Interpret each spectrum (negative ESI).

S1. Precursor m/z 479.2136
(59.0139) 53 "C2H3O2-"
(71.0138) 30 "C3H3O2-"
(72.9926) 3
(73.0295) 11 "C3H5O2-"
(85.0296) 7 "C4H5O2-"
(89.0246) 27 "C3H5O3-"
(101.0245) 19 "C4H5O3-"
(113.0246) 9 "C5H5O3-"
(119.0353) 7 "C4H7O4-"
(149.0448) 4 "C5H9O5-"
(155.1081) 18 "C9H15O2-"
(167.1081) 18 "C10H15O2-"
(169.1236) 7 "C10H17O2-"
(185.1183) 7 "C10H17O3-"
(199.0976) 9 "C10H15O4-"
(347.1711) 100 "C16H27O8-"
(348.1749) 6
(479.2085) 35 "C21H35O12- (precursor)"
Call: C21H35O12-; most likely C21H36O12 as [M-H]-. No structure assigned. CE 27.5.

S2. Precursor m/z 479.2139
(59.0139) 48 "C2H3O2-"
(71.0139) 28 "C3H3O2-"
(73.0295) 9 "C3H5O2-"
(85.0296) 7 "C4H5O2-"
(89.0246) 23 "C3H5O3-"
(101.0246) 18 "C4H5O3-"
(113.0247) 9 "C5H5O3-"
(119.0353) 8 "C4H7O4-"
(149.0454) 5 "C5H9O5-"
(155.1079) 17 "C9H15O2-"
(167.1079) 17 "C10H15O2-"
(169.1233) 5 "C10H17O2-"
(185.1183) 6 "C10H17O3-"
(199.0978) 10 "C10H15O4-"
(299.0567) 4
(347.1712) 100 "C16H27O8-"
(348.1748) 8
(479.2089) 28 "C21H35O12- (precursor)"
Call: C21H35O12-; most likely C21H36O12 as [M-H]-. No structure assigned. CE 27.5.

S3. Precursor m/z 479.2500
(59.0138) 100 "C2H3O2-"
(87.0089) 7 "C3H3O3-"
(87.0452) 9 "C4H7O2-"
Call: Composition C22H39O11-; not identified further. CE 27.5.

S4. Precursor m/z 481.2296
(59.0144) 30 "C2H3O2-"
(71.0146) 17 "C3H3O2-"
(73.0302) 3
(85.0296) 5 "C4H5O2-"
(89.0246) 14 "C3H5O3-"
(101.0246) 13 "C4H5O3-"
(113.0246) 7 "C5H5O3-"
(119.0352) 5 "C4H7O4-"
(141.1294) 2
(169.1234) 11 "C10H17O2-"
(187.1341) 20 "C10H19O3-"
(349.1869) 100 "C16H29O8-"
(350.1899) 7
(481.2278) 32 "C21H37O12- (precursor)"
Call: C21H37O12-; most likely C21H38O12 as [M-H]-. No structure assigned. CE 27.5.

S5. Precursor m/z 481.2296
(59.0144) 30 "C2H3O2-"
(71.0146) 17 "C3H3O2-"
(73.0302) 3
(85.0296) 5 "C4H5O2-"
(89.0246) 14 "C3H5O3-"
(101.0246) 13 "C4H5O3-"
(113.0246) 7 "C5H5O3-"
(119.0352) 5 "C4H7O4-"
(141.1294) 2
(169.1234) 11 "C10H17O2-"
(187.1341) 20 "C10H19O3-"
(349.1869) 100 "C16H29O8-"
(350.1899) 7
(481.2278) 32 "C21H37O12- (precursor)"
Call: C21H37O12-; most likely C21H38O12 as [M-H]-. No structure assigned. CE 27.5.

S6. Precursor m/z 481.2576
(70.0286) 4
(78.9592) 40 "O3P-"
(96.9697) 3
(152.9960) 63 "C3H6O5P-"
(171.0068) 19 "C3H8O6P-"
(227.0329) 3
(245.0433) 100 "C6H14O8P-"
(246.0458) 3
(253.2175) 60 "C16H29O2-"
(254.2211) 4
(481.2572) 38 "C22H42O9P- (precursor)"
Call: Lipid: LPG 16:1 (C22H43O9P, [M-H]-). Double-bond position and branching are not determined. CE 27.5.

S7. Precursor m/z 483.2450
(59.0139) 44 "C2H3O2-"
(61.9883) 5
(71.0139) 35 "C3H3O2-"
(73.0295) 15 "C3H5O2-"
(83.0140) 11 "C4H3O2-"
(85.0296) 18 "C4H5O2-"
(87.0088) 6 "C3H3O3-"
(89.0245) 6 "C3H5O3-"
(96.9601) 6
(99.0089) 6 "C4H3O3-"
(101.0246) 40 "C4H5O3-"
(113.0246) 17 "C5H5O3-"
(161.0458) 10 "C6H9O5-"
(213.0918) 4 "C14H13O2-"
(291.1816) 100 "C14H27O6-"
(292.1848) 6
(423.2241) 49 "C19H35O10-"
(465.1752) 13
Call: Composition C21H39O12-; not identified further. Class: Fatty Acyls. CE 27.5.

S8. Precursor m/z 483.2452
(57.0346) 7 "C3H5O-"
(59.0139) 52 "C2H3O2-"
(71.0138) 51 "C3H3O2-"
(73.0295) 18 "C3H5O2-"
(83.0140) 11 "C4H3O2-"
(85.0296) 25 "C4H5O2-"
(87.0089) 10 "C3H3O3-"
(89.0246) 10 "C3H5O3-"
(99.0091) 8 "C4H3O3-"
(101.0245) 41 "C4H5O3-"
(113.0245) 24 "C5H5O3-"
(161.0452) 16 "C6H9O5-"
(291.1816) 64 "C14H27O6-"
(327.0512) 11
(423.2236) 100 "C19H35O10-"
(424.2253) 11
(447.0930) 14
(465.1764) 17
Call: Composition C21H39O12-; not identified further. Class: Fatty Acyls. CE 27.5.

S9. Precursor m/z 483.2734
(78.9591) 8 "O3P-"
(152.9961) 16 "C3H6O5P-"
(227.0332) 3
(255.2331) 100 "C16H31O2-"
(256.2364) 8
(327.0508) 2
(483.2726) 30 "C22H44O9P- (precursor)"
Call: Fragments are those of a lysophosphatidylglycerol. Mass fits LPG 16:0, C22H45O9P, as [M-H]-. Branching and the place of the chain on the backbone are not determined. CE 27.5.

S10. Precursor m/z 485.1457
(59.0139) 100 "C2H3O2-"
(71.0139) 7 "C3H3O2-"
(73.0295) 2
(85.0296) 3
(101.0242) 5 "C4H5O3-"
(113.0245) 3
(253.0459) 2
Call: Ion C25H25O10-; neutral C25H26O10, RDBE 13; structure open. CE 27.5.

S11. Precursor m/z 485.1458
(57.0345) 4 "C3H5O-"
(59.0139) 100 "C2H3O2-"
(61.9884) 4
(71.0139) 14 "C3H3O2-"
(83.0139) 7 "C4H3O2-"
(85.0296) 11 "C4H5O2-"
(97.0660) 3
(99.0091) 4
(101.0246) 6 "C4H5O3-"
(113.0247) 8 "C5H5O3-"
(161.0451) 4
(201.1131) 12 "C10H17O4-"
(209.1183) 17 "C12H17O3-"
(249.1498) 6
(327.0510) 6 "C17H11O7-"
(341.2701) 3
(425.1242) 6 "C23H21O8-"
(447.0940) 6
Call: Formula only (level 4): C25H26O10, [M-H]-. CE 27.5.

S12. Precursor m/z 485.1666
(59.0138) 26 "C2H3O2-"
(71.0140) 15 "C3H3O2-"
(133.0294) 12 "C8H5O2-"
(134.0376) 60 "C8H6O2-•"
(135.0457) 13 "C8H7O2-"
(149.0612) 13 "C9H9O2-"
(160.0166) 16
(161.0248) 12 "C9H5O3-"
(175.0402) 29 "C10H7O3-"
(176.0480) 31 "C10H8O3-•"
(191.0717) 44 "C11H11O3-"
(193.0508) 62 "C10H9O4-"
(207.0662) 16 "C11H11O4-"
(235.0614) 100 "C12H11O5-"
(265.0721) 19 "C13H13O6-"
(295.0824) 21 "C14H15O7-"
(309.1191) 20 "C12H21O9-"
(485.1664) 94 "C22H29O12- (precursor)"
Call: Composition C22H29O12-; not identified further. CE 27.5.

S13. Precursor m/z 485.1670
(59.0139) 21 "C2H3O2-"
(71.0139) 9 "C3H3O2-"
(85.0297) 9 "C4H5O2-"
(134.0376) 55 "C8H6O2-•"
(147.0452) 10 "C9H7O2-"
(149.0609) 10 "C9H9O2-"
(160.0168) 13
(175.0402) 23 "C10H7O3-"
(176.0480) 33 "C10H8O3-•"
(178.0273) 9
(191.0716) 38 "C11H11O3-"
(193.0506) 62 "C10H9O4-"
(207.0663) 17 "C11H11O4-"
(235.0613) 100 "C12H11O5-"
(265.0716) 18 "C13H13O6-"
(295.0826) 19 "C14H15O7-"
(309.1190) 22 "C12H21O9-"
(485.1666) 66 "C22H29O12- (precursor)"
Call: C22H29O12-; most likely C22H30O12 as [M-H]-. No structure assigned. CE 27.5.

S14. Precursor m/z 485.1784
(59.0139) 29 "C2H3O2-"
(71.0139) 21 "C3H3O2-"
(85.0296) 7 "C4H5O2-"
(89.0246) 13 "C3H5O3-"
(96.9602) 52
(101.0246) 19 "C4H5O3-"
(113.0243) 7 "C5H5O3-"
(119.0350) 7 "C4H7O4-"
(160.0645) 15 "C9H8N2O-•"
(161.0722) 65 "C9H9N2O-"
(175.0876) 18 "C10H11N2O-"
(189.0671) 100 "C10H9N2O2-"
(201.1038) 7 "C12H13N2O-"
(203.0830) 16 "C11H11N2O2-"
(203.1189) 14 "C12H15N2O-"
(229.0984) 14 "C13H13N2O2-"
(305.1144) 41 "C15H17N2O5-"
(485.1774) 55 "C21H29N2O11- (precursor)"
Call: C21H29N2O11-; most likely C21H30N2O11 as [M-H]-. No structure assigned. CE 27.5.

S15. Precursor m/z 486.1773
(57.0344) 4
(59.0139) 79 "C2H3O2-"
(60.0170) 7
(61.9883) 100
(167.0864) 5 "C13H11-"
(169.0658) 11 "C12H9O-"
(211.0764) 43 "C14H11O2-"
(229.8071) 6
(235.0772) 8 "C16H11O2-"
(239.0713) 38 "C15H11O3-"
(240.0745) 3
(279.0663) 5 "C17H11O4-"
(283.0611) 90 "C16H11O5-"
(284.0635) 6
(423.1298) 4
(423.1823) 46
(448.1023) 5
Call: The ion is best explained as C25H28NO9-. CE 27.5.

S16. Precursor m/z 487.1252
(59.0138) 57 "C2H3O2-"
(71.0139) 8 "C3H3O2-"
(85.0296) 4
(101.0246) 3
(109.0295) 3
(113.0244) 6 "C5H5O3-"
(133.0297) 5 "C8H5O2-"
(145.0297) 3
(185.0611) 3
(210.0682) 3
(211.0764) 4
(213.0561) 4
(240.0430) 5
(254.0585) 21 "C15H10O4-•"
(255.0663) 22 "C15H11O4-"
(268.0377) 5
(283.0613) 100 "C16H11O5-"
(284.0650) 7
Call: C24H23O11-; most likely C24H24O11 as [M-H]-. No structure assigned. Class: Isoflavonoids. CE 27.5.

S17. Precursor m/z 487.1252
(132.0218) 2
(212.0481) 3
(223.0400) 3
(224.0479) 12 "C14H8O3-•"
(239.0351) 4
(240.0429) 3
(267.0297) 4
(268.0378) 33 "C15H8O5-•"
(269.0417) 2
(283.0613) 100 "C16H11O5-"
(284.0648) 6
(487.1243) 3 "C24H23O11- (precursor)"
Call: C24H23O11-; most likely C24H24O11 as [M-H]-. No structure assigned. Class: Isoflavonoids. CE 27.5.
Structure candidates for C24H24O11 [M-H]-, most likely first: 11% COc1ccc(-c2coc3cc(OC4OC(CO)C(O)C(O)C4OC(C)=O)cc(O)c3c2=O)cc1 (in silico); 4% COc1ccc(-c2coc3cc(OC4OC(COC(C)=O)C(O)C(O)C4O)cc(O)c3c2=O)cc1 (in silico); 85% something else

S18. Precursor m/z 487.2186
(59.0138) 100 "C2H3O2-"
(71.0139) 3
(73.0297) 2
(101.0248) 2
(113.0247) 2
(149.0458) 3
(179.1080) 8 "C11H15O2-"
(205.1239) 2
Call: Tentative composition C23H35O11-. CE 27.5.

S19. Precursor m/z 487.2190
(59.0139) 100 "C2H3O2-"
(71.0138) 4 "C3H3O2-"
(73.0296) 4
(101.0246) 4 "C4H5O3-"
(148.0533) 3
(161.0456) 2
(205.1232) 3
Call: Tentative composition C23H35O11-. CE 27.5.

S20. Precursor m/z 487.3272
(57.0345) 14 "C3H5O-"
(59.0138) 55 "C2H3O2-"
(71.0139) 100 "C3H3O2-"
(73.0295) 34 "C3H5O2-"
(83.0139) 64 "C4H3O2-"
(85.0296) 73 "C4H5O2-"
(93.0711) 34 "C7H9-"
(95.0139) 13 "C5H3O2-"
(99.0089) 18 "C4H3O3-"
(101.0245) 80 "C4H5O3-"
(113.0246) 56 "C5H5O3-"
(143.0351) 14 "C6H7O4-"
(161.0456) 35 "C6H9O5-"
(213.1861) 33 "C13H25O2-"
(343.2854) 11 "C20H39O4-"
(357.2285) 50 "C19H33O6-"
(375.2390) 32 "C19H35O7-"
(487.3280) 92 "C26H47O8- (precursor)"
Call: Tentative composition C26H47O8-. CE 27.5.

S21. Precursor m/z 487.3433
(59.0137) 1 "C2H3O2-"
(135.0818) 2 "C9H11O-"
(225.0921) 1
(377.2493) 3
(383.2862) 1
(383.3319) 10 "C27H43O-"
(384.3354) 1
(393.2811) 6 "C27H37O2-"
(409.3112) 17 "C28H41O2-"
(409.3641) 1
(410.2467) 4
(410.3145) 2
(425.3429) 28 "C29H45O2-"
(426.3458) 4
(443.3538) 6 "C29H47O3-"
(444.3561) 1
(469.3340) 2 "C30H45O4-"
(487.3434) 100 "C30H47O5- (precursor)"
Call: C30H47O5-; most likely C30H48O5 as [M-H]-. No structure assigned. CE 27.5.

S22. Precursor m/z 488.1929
(59.0139) 3
(61.9884) 100
(161.0247) 4
(174.0329) 2
(245.1544) 9 "C16H21O2-"
(285.1495) 7 "C18H21O3-"
(303.1602) 26 "C18H23O4-"
(407.1865) 4
(425.1969) 23
(426.2030) 3
Call: The ion is best explained as C25H30NO9-. CE 27.5.

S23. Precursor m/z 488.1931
(59.0138) 15 "C2H3O2-"
(61.9884) 100
(71.0138) 3
(121.0296) 2
(161.0243) 5 "C9H5O3-"
(163.0401) 3
(203.1077) 3
(261.1486) 3
(300.1364) 4
(301.1446) 5 "C18H21O4-"
(319.1560) 14 "C18H23O5-"
(407.1877) 3
(425.1971) 55
(426.1998) 7
Call: Precursor ion composition C25H30NO9-; no structure assigned. CE 27.5.

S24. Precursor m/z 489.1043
(59.0138) 44 "C2H3O2-"
(133.0297) 7 "C8H5O2-"
(151.0037) 5
(175.0401) 3
(199.0398) 2
(284.0330) 7
(285.0405) 100 "C15H9O6-"
(286.0440) 6
(489.1037) 13 "C23H21O12- (precursor)"
Call: C23H21O12-; most likely C23H22O12 as [M-H]-. No structure assigned. Class: Flavonoids. CE 27.5.

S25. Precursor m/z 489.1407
(59.0139) 25 "C2H3O2-"
(71.0139) 4
(89.0245) 2
(101.0247) 3
(136.0167) 3
(161.0246) 17 "C9H5O3-"
(224.0475) 2
(229.1443) 2
(252.0420) 2
(253.0511) 3
(255.0301) 2
(270.0535) 66 "C15H10O5-•"
(271.0568) 4
(285.0770) 100 "C16H13O5-"
(286.0804) 7
Call: C24H25O11-; most likely C24H26O11 as [M-H]-. No structure assigned. Class: Isoflavonoids. CE 27.5.

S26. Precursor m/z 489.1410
(59.0139) 15 "C2H3O2-"
(71.0139) 3
(136.0167) 3
(160.0170) 2
(161.0246) 16 "C9H5O3-"
(213.0561) 2
(224.0481) 2
(253.0510) 3
(255.0300) 2
(269.0456) 5 "C15H9O5-"
(270.0535) 72 "C15H10O5-•"
(271.0571) 5
(285.0770) 100 "C16H13O5-"
(286.0803) 7
(489.1463) 5 "C24H25O11- (precursor)"
Call: C24H25O11-; most likely C24H26O11 as [M-H]-. No structure assigned. Class: Isoflavonoids. CE 27.5.

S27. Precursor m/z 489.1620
(59.0139) 86 "C2H3O2-"
(71.0139) 64 "C3H3O2-"
(73.0295) 20 "C3H5O2-"
(85.0297) 10 "C4H5O2-"
(89.0246) 99 "C3H5O3-"
(99.0090) 25 "C4H3O3-"
(101.0246) 41 "C4H5O3-"
(113.0247) 10 "C5H5O3-"
(125.0243) 5 "C6H5O3-"
(131.0352) 23 "C5H7O4-"
(149.0458) 74 "C5H9O5-"
(162.0324) 77
(177.0559) 100 "C10H9O3-"
(191.0564) 15 "C7H11O6-"
(195.0510) 6
(251.0771) 5
(369.0608) 5
(489.1610) 15 "C21H29O13- (precursor)"
Call: Level 3: related to the [M-H]- ion of osmanthuside H, OCC1(O)COC(OCC2OC(OCCc3ccc(O)cc3)C(O)C(O)C2O)C1O, with +C2H2O2 (+58.0055 Da). Formula C21H30O13, [M-H]-. Treat the relationship as a lead only. CE 27.5.

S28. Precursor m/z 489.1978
(59.0138) 100 "C2H3O2-"
(71.0139) 58 "C3H3O2-"
(73.0295) 18 "C3H5O2-"
(83.0141) 5 "C4H3O2-"
(85.0296) 11 "C4H5O2-"
(89.0245) 65 "C3H5O3-"
(99.0089) 21 "C4H3O3-"
(101.0245) 34 "C4H5O3-"
(113.0246) 15 "C5H5O3-"
(119.0352) 9 "C4H7O4-"
(125.0248) 7
(131.0352) 10 "C5H7O4-"
(149.0456) 33 "C5H9O5-"
(161.0457) 14 "C6H9O5-"
(177.0921) 9 "C11H13O2-"
(191.0563) 9 "C7H11O6-"
(357.1553) 16 "C17H25O8-"
(489.1991) 77 "C22H33O12- (precursor)"
Call: Level 3: related to the [M-H]- ion of Darendoside A, OCC1OC(OCCc2ccc(O)cc2)C(OC2OCC(O)(CO)C2O)C(O)C1O, with +C3H6O (+58.0419 Da). So [M-H]- of C22H34O12. The formula is firmer than the structure. CE 27.5.

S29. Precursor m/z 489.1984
(59.0139) 100 "C2H3O2-"
(71.0139) 16 "C3H3O2-"
(73.0295) 24 "C3H5O2-"
(83.0139) 7 "C4H3O2-"
(85.0296) 3
(89.0246) 6 "C3H5O3-"
(101.0245) 21 "C4H5O3-"
(113.0247) 7 "C5H5O3-"
(119.0349) 2
(131.0351) 2
(149.0454) 4
(161.0457) 5 "C6H9O5-"
(181.1232) 3
(284.0326) 5
(285.0404) 10
(285.0762) 2
Call: C22H33O12-; most likely C22H34O12 as [M-H]-. No structure assigned. CE 27.5.

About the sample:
Study organism: Amorpha fruticosa
Mass spectrometer: Q Exactive
Data set: Reference metabolome of Amorpha fruticosa, several tissues, redundant spectra removed
